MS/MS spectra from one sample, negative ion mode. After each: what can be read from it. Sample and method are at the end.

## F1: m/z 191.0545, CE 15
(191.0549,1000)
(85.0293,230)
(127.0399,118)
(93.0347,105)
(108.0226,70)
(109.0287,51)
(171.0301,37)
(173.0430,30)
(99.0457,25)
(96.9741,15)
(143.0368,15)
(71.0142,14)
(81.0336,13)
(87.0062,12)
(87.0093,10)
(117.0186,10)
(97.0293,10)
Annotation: C7H12O6, [M-H]-: Quinic acid or an isomer (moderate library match). O=C(O)C1(O)CC(O)C(O)C(O)C1. Belongs to Organic oxygen compounds > Organooxygen compounds. It comes off at 45 s.
Fragment ions: m/z 71.0142 C3H3O2-; m/z 81.0336 C5H5O-; m/z 85.0293 C4H5O2-; m/z 87.0093 C3H3O3-; m/z 93.0347 C6H5O- (CH6O5 lost); m/z 99.0457 C5H7O2- (C2H4O4 lost); m/z 109.0287 C6H5O2- (CH6O4 lost); m/z 127.0399 C6H7O3- (CH2O2 + H2O lost); m/z 191.0549 C7H11O6- precursor

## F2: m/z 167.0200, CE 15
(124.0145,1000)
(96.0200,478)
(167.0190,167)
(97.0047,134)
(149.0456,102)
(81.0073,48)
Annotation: Uric acid, O=c1[nH]c(=O)c2[nH]c(O)nc2[nH]1; C5H4N4O3, [M-H]-. No standard was run. Class: Imidazopyrimidines. Confidence 0.94. It comes off at 52 s.
Fragment ions: m/z 96.0200 C3H2N3O- (C2HNO2 lost); m/z 97.0047 C3HN2O2- (C2H2N2O lost); m/z 124.0145 C4H2N3O2- (HNCO lost)
Chance of each structure for C5H4N4O3 [M-H]-: Uric acid, O=c1[nH]c(=O)c2[nH]c(O)nc2[nH]1, p=94%; none of these, p=6%

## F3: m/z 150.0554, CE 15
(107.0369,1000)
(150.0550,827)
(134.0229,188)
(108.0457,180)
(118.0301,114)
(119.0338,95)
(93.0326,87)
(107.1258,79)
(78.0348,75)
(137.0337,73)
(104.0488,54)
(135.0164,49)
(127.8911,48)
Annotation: The ion is C8H8NO2-. May be an in-source fragment. Confidence 0.98. It comes off at 108 s.
Fragment ions: m/z 78.0348 C5H4N- (C3H4O2 lost); m/z 108.0457 C6H6NO- (C2H2O lost); m/z 118.0301 C7H4NO- (CH4O lost); m/z 150.0550 C8H8NO2- precursor

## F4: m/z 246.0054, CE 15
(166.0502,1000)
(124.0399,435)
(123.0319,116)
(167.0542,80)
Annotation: C8H8NO6S-; most likely C8H9NO6S as [M-H]-. No structure assigned. Class: Organic sulfuric acids and derivatives. Confidence 0.98. It comes off at 111 s.
Fragment ions: m/z 124.0399 C6H6NO2-; m/z 166.0502 C8H8NO3- (SO3 lost)

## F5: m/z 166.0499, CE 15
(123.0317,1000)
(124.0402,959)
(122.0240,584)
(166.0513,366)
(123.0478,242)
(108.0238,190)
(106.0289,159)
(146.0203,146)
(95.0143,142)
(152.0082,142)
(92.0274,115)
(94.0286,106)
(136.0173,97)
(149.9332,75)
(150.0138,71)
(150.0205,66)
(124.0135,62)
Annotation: Ion formula probably C8H8NO3-. Confidence 0.89. It comes off at 112 s.
Fragment ions: m/z 94.0286 C5H4NO- (C3H4O2 lost); m/z 95.0143 C5H3O2- (C3H5NO lost); m/z 106.0289 C6H4NO- (C2H4O2 lost); m/z 122.0240 C6H4NO2- (C2H4O lost); m/z 124.0402 C6H6NO2- (C2H2O lost); m/z 150.0205 C7H4NO3- (CH4 lost); m/z 166.0513 C8H8NO3- precursor

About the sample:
MS platform: Waters SYNAPT G2-S
